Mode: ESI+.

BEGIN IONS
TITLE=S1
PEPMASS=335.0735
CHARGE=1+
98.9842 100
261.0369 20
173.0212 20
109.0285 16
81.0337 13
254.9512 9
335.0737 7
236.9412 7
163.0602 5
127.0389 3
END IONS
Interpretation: Likely formula C9H19O11P ([M+H]+, ion C9H20O11P+). RT 4.3 min.
Peaks: 81.0337 C5H5O+; 98.9842 H4O4P+; 109.0285 C6H5O2+; 163.0602 C6H11O5+ (C3H9O6P lost); 173.0212 C3H10O6P+ (C6H10O5 lost); 261.0369 C6H14O9P+ (C3H6O2 lost); 335.0737 C9H20O11P+ precursor
Candidates for C9H19O11P [M+H]+, with the chance of each: Glycerylphosphoinositol, O=P(O)(OCC(O)CO)OC1C(O)C(O)C(O)C(O)C1O 39%; O=P(O)(OCC(O)CO)OC1OC(CO)C(O)C(O)C1O 4%; O=P(O)(OC(CO)CO)OC1C(O)C(O)C(O)C(O)C1O (in silico) 3%; other 54%

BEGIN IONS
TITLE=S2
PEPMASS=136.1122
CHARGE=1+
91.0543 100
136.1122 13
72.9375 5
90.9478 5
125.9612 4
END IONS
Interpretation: The ion is C9H14N+. Class: Benzene and substituted derivatives. RT 3.2 min.
Peaks: 91.0543 C7H7+ (C2H7N lost); 136.1122 C9H14N+ precursor

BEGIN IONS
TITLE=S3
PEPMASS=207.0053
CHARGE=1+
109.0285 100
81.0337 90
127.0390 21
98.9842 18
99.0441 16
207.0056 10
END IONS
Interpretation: The ion is C6H8O6P+. RT 4.4 min.
Peaks: 81.0337 C5H5O+ (CH3O5P lost); 98.9842 H4O4P+ (C6H4O2 lost); 99.0441 C5H7O2+ (CHO4P lost); 109.0285 C6H5O2+ (H3PO4 lost); 127.0390 C6H7O3+ (HPO3 lost); 207.0056 C6H8O6P+ precursor

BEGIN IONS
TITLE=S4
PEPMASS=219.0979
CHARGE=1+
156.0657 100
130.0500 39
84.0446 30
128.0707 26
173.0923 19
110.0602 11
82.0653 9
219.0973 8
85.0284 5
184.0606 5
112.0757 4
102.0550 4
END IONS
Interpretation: Likely formula C8H14N2O5 ([M+H]+, ion C8H15N2O5+). RT 3.6 min.
Peaks: 82.0653 C5H8N+ (C3H7NO5 lost); 84.0446 C4H6NO+ (C4H9NO4 lost); 85.0284 C4H5O2+ (C4H10N2O3 lost); 102.0550 C4H8NO2+ (C4H7NO3 lost); 110.0602 C6H8NO+ (C2H7NO4 lost); 112.0757 C6H10NO+ (C2H5NO4 lost); 128.0707 C6H10NO2+ (C2H5NO3 lost); 130.0500 C5H8NO3+ (C3H7NO2 lost); 156.0657 C7H10NO3+ (CH5NO2 lost); 173.0923 C7H13N2O3+ (CH2O2 lost); 184.0606 C8H10NO4+ (H2O + NH3 lost); 219.0973 C8H15N2O5+ precursor
Candidates for C8H14N2O5 [M+H]+, with the chance of each: 5-amino-2-[[(1R)-1-carboxyethyl]amino]-5-oxopentanoic acid, CC(NC(CCC(N)=O)C(=O)O)C(=O)O 30%; other 70%

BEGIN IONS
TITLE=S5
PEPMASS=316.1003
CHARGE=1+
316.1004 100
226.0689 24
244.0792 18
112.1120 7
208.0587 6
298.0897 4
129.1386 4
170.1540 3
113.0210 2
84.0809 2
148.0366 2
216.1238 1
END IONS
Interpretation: [M+Na]+ of C11H19NO8. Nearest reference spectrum N-Acetylmuramic Acid, CC(=O)NC1C(O)OC(CO)C(O)C1OC(C)C(=O)O; the fit is partial, so an isomer is as likely. RT 4.0 min.
Peaks: 113.0210 C3H6NaO3+; 148.0366 C6H7NNaO2+ (C5H12O6 lost); 208.0587 C8H11NNaO4+ (C3H8O4 lost); 226.0689 C8H13NNaO5+ (C3H6O3 lost); 244.0792 C8H15NNaO6+ (C3H4O2 lost); 298.0897 C11H17NNaO7+ (H2O lost); 316.1004 C11H19NNaO8+ precursor

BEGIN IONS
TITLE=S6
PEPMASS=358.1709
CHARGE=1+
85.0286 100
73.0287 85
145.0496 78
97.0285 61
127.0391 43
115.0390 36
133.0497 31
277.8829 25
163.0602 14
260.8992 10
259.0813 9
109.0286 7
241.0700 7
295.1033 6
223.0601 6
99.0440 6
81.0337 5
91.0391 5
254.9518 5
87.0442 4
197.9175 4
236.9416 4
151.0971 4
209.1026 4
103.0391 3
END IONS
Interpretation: Likely formula C13H24O10 ([M+NH4]+, ion C13H28NO10+). RT 4.4 min.
Peaks: 73.0287 C3H5O2+; 81.0337 C5H5O+; 85.0286 C4H5O2+; 87.0442 C4H7O2+; 91.0391 C3H7O3+; 97.0285 C5H5O2+; 99.0440 C5H7O2+; 109.0286 C6H5O2+; 115.0390 C5H7O3+; 127.0391 C6H7O3+; 133.0497 C5H9O4+; 145.0496 C6H9O4+; 163.0602 C6H11O5+ (C7H17NO5 lost); 241.0700 C11H13O6+ (C2H15NO4 lost); 259.0813 C11H15O7+ (C2H13NO3 lost); 295.1033 C11H19O9+ (C2H9NO lost)
Candidates for C13H24O10 [M+NH4]+, with the chance of each: Gaultherioside, CCOC1OC(COC2OCC(O)C(O)C2O)C(O)C(O)C1O 56%; CCOC1OCC(O)C(O)C1OC1OC(CO)C(O)C(O)C1O 4%; other 40%

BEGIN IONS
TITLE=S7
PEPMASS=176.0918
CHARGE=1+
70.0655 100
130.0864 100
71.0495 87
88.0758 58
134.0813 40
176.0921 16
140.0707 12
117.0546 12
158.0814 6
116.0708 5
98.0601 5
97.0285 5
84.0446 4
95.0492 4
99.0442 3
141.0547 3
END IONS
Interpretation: Likely formula C7H13NO4 ([M+H]+, ion C7H14NO4+). RT 3.5 min.
Peaks: 70.0655 C4H8N+ (C3H6O4 lost); 71.0495 C4H7O+ (C3H7NO3 lost); 88.0758 C4H10NO+ (C3H4O3 lost); 97.0285 C5H5O2+ (C2H9NO2 lost); 98.0601 C5H8NO+ (C2H6O3 lost); 116.0708 C5H10NO2+ (C2H4O2 lost); 117.0546 C5H9O3+ (C2H5NO lost); 130.0864 C6H12NO2+ (CH2O2 lost); 134.0813 C5H12NO3+ (C2H2O lost); 140.0707 C7H10NO2+ (2 H2O lost); 158.0814 C7H12NO3+ (H2O lost); 176.0921 C7H14NO4+ precursor
Candidates for C7H13NO4 [M+H]+, with the chance of each: 5-acetamido-2-hydroxypentanoic acid, CC(=O)NCCCC(O)C(=O)O 11%; 2-acetamido-5-hydroxypentanoic acid, CC(=O)NC(CCCO)C(=O)O (in silico) 7%; other 82%

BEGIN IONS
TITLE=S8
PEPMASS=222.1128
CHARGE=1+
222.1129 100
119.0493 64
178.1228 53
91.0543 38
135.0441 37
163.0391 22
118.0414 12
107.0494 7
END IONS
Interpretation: The ion is C12H16NO3+. RT 3.2 min.
Peaks: 91.0543 C7H7+ (C5H9NO3 lost); 107.0494 C7H7O+ (C5H9NO2 lost); 118.0414 C8H6O+•; 119.0493 C8H7O+ (C4H9NO2 lost); 135.0441 C8H7O2+ (C4H9NO lost); 163.0391 C9H7O3+ (C3H9N lost); 178.1228 C11H16NO+ (CO2 lost); 222.1129 C12H16NO3+ precursor

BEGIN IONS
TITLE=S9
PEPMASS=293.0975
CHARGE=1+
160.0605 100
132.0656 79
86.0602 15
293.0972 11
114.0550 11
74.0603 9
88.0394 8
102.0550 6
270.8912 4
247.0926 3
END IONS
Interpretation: [M+H]+, C10H16N2O8, C(C(=O)O)N(CCN(CC(=O)O)CC(=O)O)CC(=O)O, EDTA [level 2]. RT 4.4 min.
Peaks: 74.0603 C3H8NO+; 86.0602 C4H8NO+; 88.0394 C3H6NO2+; 102.0550 C4H8NO2+ (C6H9NO6 lost); 114.0550 C5H8NO2+ (C5H9NO6 lost); 132.0656 C5H10NO3+ (C5H7NO5 lost); 160.0605 C6H10NO4+ (C4H7NO4 lost); 247.0926 C9H15N2O6+ (CH2O2 lost); 293.0972 C10H17N2O8+ precursor

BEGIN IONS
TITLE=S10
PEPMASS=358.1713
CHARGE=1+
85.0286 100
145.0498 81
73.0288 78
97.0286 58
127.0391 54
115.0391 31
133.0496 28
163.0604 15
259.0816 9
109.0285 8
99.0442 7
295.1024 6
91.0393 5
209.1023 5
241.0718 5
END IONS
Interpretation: Likely formula C13H24O10 ([M+NH4]+, ion C13H28NO10+). RT 4.0 min.
Peaks: 73.0288 C3H5O2+; 85.0286 C4H5O2+; 91.0393 C3H7O3+; 97.0286 C5H5O2+; 99.0442 C5H7O2+; 109.0285 C6H5O2+; 115.0391 C5H7O3+; 127.0391 C6H7O3+; 133.0496 C5H9O4+; 145.0498 C6H9O4+; 163.0604 C6H11O5+ (C7H17NO5 lost); 209.1023 C8H17O6+ (C5H11NO4 lost); 241.0718 C11H13O6+ (C2H15NO4 lost); 259.0816 C11H15O7+ (C2H13NO3 lost); 295.1024 C11H19O9+ (C2H9NO lost)
Candidates for C13H24O10 [M+NH4]+, with the chance of each: Gaultherioside, CCOC1OC(COC2OCC(O)C(O)C2O)C(O)C(O)C1O 56%; CCOC1OCC(O)C(O)C1OC1OC(CO)C(O)C(O)C1O 4%; other 40%

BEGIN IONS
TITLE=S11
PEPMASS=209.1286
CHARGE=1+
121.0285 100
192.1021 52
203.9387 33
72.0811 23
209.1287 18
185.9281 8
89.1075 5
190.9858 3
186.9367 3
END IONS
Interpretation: The ion is C11H17N2O2+. Class: Benzene and substituted derivatives. RT 3.2 min.
Peaks: 72.0811 C4H10N+ (C7H7NO2 lost); 89.1075 C4H13N2+ (C7H4O2 lost); 121.0285 C7H5O2+ (C4H12N2 lost); 192.1021 C11H14NO2+ (NH3 lost); 209.1287 C11H17N2O2+ precursor

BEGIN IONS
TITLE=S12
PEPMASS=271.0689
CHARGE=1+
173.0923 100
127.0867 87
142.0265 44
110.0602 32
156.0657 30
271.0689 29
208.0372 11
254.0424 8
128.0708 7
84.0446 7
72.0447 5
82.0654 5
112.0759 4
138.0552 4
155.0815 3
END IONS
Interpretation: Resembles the [M+H]+ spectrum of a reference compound (O=C(O)CCC(NCCOP(=O)(O)O)C(=O)O, m/z 272.0530); the precursor differs by +HN -O. 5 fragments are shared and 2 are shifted. Formula C7H15N2O7P, [M+H]+. Treat the relationship as a lead only. RT 3.4 min.
Peaks: 82.0654 C5H8N+ (C2H8NO7P lost); 84.0446 C4H6NO+ (C3H10NO6P lost); 110.0602 C6H8NO+ (CH8NO6P lost); 127.0867 C6H11N2O+ (CH5O6P lost); 128.0708 C6H10NO2+ (CH6NO5P lost); 173.0923 C7H13N2O3+ (H3PO4 lost); 254.0424 C7H13NO7P+ (NH3 lost); 271.0689 C7H16N2O7P+ precursor

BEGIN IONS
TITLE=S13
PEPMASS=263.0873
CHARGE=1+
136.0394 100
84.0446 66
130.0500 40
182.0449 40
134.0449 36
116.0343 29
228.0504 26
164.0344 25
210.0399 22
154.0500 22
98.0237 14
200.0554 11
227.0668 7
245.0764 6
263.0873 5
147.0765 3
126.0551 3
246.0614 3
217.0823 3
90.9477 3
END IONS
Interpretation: Likely formula C9H14N2O7 ([M+H]+, ion C9H15N2O7+). Class: Carboxylic acids and derivatives. RT 3.6 min.
Peaks: 84.0446 C4H6NO+ (C5H9NO6 lost); 98.0237 C4H4NO2+ (C5H11NO5 lost); 116.0343 C4H6NO3+ (C5H9NO4 lost); 130.0500 C5H8NO3+ (C4H7NO4 lost); 134.0449 C4H8NO4+ (C5H7NO3 lost); 136.0394 C7H6NO2+ (C2H9NO5 lost); 154.0500 C7H8NO3+ (C2H7NO4 lost); 164.0344 C8H6NO3+ (CH9NO4 lost); 182.0449 C8H8NO4+ (CH7NO3 lost); 200.0554 C8H10NO5+ (CH5NO2 lost); 210.0399 C9H8NO5+ (2 H2O + NH3 lost); 227.0668 C9H11N2O5+ (2 H2O lost); 228.0504 C9H10NO6+ (H2O + NH3 lost); 245.0764 C9H13N2O6+ (H2O lost); 263.0873 C9H15N2O7+ precursor
Candidates for C9H14N2O7 [M+H]+, with the chance of each: NC(=O)CCC(NC(=O)C(O)CC(=O)O)C(=O)O (in silico) 16%; NC(CCC(=O)O)C(=O)NC(CC(=O)O)C(=O)O 7%; other 77%

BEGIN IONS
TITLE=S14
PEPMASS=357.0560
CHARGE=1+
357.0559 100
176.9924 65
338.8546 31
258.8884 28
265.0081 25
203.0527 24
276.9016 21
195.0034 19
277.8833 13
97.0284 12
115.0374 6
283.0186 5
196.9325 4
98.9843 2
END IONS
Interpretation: Likely formula C9H19O11P ([M+Na]+, ion C9H19NaO11P+). RT 4.2 min.
Peaks: 97.0284 C5H5O2+; 115.0374 C3H8NaO3+; 176.9924 C3H7NaO5P+ (C6H12O6 lost); 195.0034 C3H9NaO6P+ (C6H10O5 lost); 203.0527 C6H12NaO6+ (C3H7O5P lost); 265.0081 C6H11NaO8P+ (C3H8O3 lost); 283.0186 C6H13NaO9P+ (C3H6O2 lost); 357.0559 C9H19NaO11P+ precursor
Candidates for C9H19O11P [M+Na]+, with the chance of each: Glycerylphosphoinositol, O=P(O)(OCC(O)CO)OC1C(O)C(O)C(O)C(O)C1O 40%; O=P(O)(OC(CO)CO)OC1C(O)C(O)C(O)C(O)C1O (in silico) 5%; O=P(O)(OCC(O)CO)OC1OC(CO)C(O)C(O)C1O 4%; other 51%

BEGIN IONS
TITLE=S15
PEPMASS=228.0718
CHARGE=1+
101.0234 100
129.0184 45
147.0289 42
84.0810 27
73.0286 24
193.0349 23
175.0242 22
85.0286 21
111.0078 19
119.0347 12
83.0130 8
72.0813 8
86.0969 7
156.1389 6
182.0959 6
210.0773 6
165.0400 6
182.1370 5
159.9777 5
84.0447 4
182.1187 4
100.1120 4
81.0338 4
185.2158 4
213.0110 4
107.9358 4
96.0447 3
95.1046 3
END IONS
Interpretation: The ion is C6H14NO8+. RT 3.4 min.
Peaks: 73.0286 C3H5O2+ (C3H9NO6 lost); 83.0130 C4H3O2+ (C2H11NO6 lost); 85.0286 C4H5O2+ (C2H9NO6 lost); 101.0234 C4H5O3+ (C2H9NO5 lost); 111.0078 C5H3O3+ (CH11NO5 lost); 119.0347 C4H7O4+ (C2H7NO4 lost); 129.0184 C5H5O4+ (CH9NO4 lost); 147.0289 C5H7O5+ (CH7NO3 lost); 165.0400 C5H9O6+ (CH5NO2 lost); 175.0242 C6H7O6+ (2 H2O + NH3 lost); 193.0349 C6H9O7+ (H2O + NH3 lost)

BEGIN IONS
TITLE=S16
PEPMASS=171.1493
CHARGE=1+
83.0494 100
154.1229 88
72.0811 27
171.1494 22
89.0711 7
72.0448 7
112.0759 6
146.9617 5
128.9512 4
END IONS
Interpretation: Likely formula C9H18N2O ([M+H]+, ion C9H19N2O+). RT 3.6 min.
Peaks: 72.0448 C3H6NO+ (C6H13N lost); 72.0811 C4H10N+ (C5H9NO lost); 83.0494 C5H7O+ (C4H12N2 lost); 89.0711 C3H9N2O+ (C6H10 lost); 112.0759 C6H10NO+ (C3H9N lost); 154.1229 C9H16NO+ (NH3 lost); 171.1494 C9H19N2O+ precursor
Candidates for C9H18N2O [M+H]+, with the chance of each: N-(4-aminobutyl)-3-methylbut-2-enamide, CC(C)=CC(=O)NCCCCN 36%; N-(4-aminobutyl)-2-methylbut-2-enamide, CC=C(C)C(=O)NCCCCN 12%; other 52%

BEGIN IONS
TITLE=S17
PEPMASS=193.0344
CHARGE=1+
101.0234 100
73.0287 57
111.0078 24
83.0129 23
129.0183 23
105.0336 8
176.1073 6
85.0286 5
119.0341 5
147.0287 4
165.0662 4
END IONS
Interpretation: Likely formula C6H8O7 ([M+H]+, ion C6H9O7+). RT 3.5 min.
Peaks: 73.0287 C3H5O2+ (C3H4O5 lost); 83.0129 C4H3O2+ (C2H6O5 lost); 85.0286 C4H5O2+ (C2H4O5 lost); 101.0234 C4H5O3+ (C2H4O4 lost); 111.0078 C5H3O3+ (CH6O4 lost); 119.0341 C4H7O4+ (C2H2O3 lost); 129.0183 C5H5O4+ (CH2O2 + H2O lost)
Candidates for C6H8O7 [M+H]+, with the chance of each: Glucaro-1,4-lactone, O=C1OC(C(O)C(=O)O)C(O)C1O 30%; 3-hydroxypropane-1,1,3-tricarboxylic acid, O=C(O)C(O)CC(C(=O)O)C(=O)O 6%; Isocitric acid, O=C(O)CC(C(=O)O)C(O)C(=O)O 5%; galactaro-1,5-lactone, O=C1OC(C(=O)O)C(O)C(O)C1O 5%; other 54%

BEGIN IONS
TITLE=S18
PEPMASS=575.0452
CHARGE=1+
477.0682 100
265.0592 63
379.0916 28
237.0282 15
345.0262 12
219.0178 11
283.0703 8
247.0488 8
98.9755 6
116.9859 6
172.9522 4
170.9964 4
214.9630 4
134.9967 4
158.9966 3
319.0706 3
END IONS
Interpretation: Not annotated. RT 4.4 min.

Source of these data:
Species: Solanum lycopersicum
MS platform: Q Exactive
Study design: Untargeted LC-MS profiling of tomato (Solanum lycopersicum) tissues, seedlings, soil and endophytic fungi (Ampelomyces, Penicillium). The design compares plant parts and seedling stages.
Time: 24h
Material: Seedling
Method: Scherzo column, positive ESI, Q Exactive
Extract: methanol-water (1:1)
Study: Tomato Endophyte Positive Mode
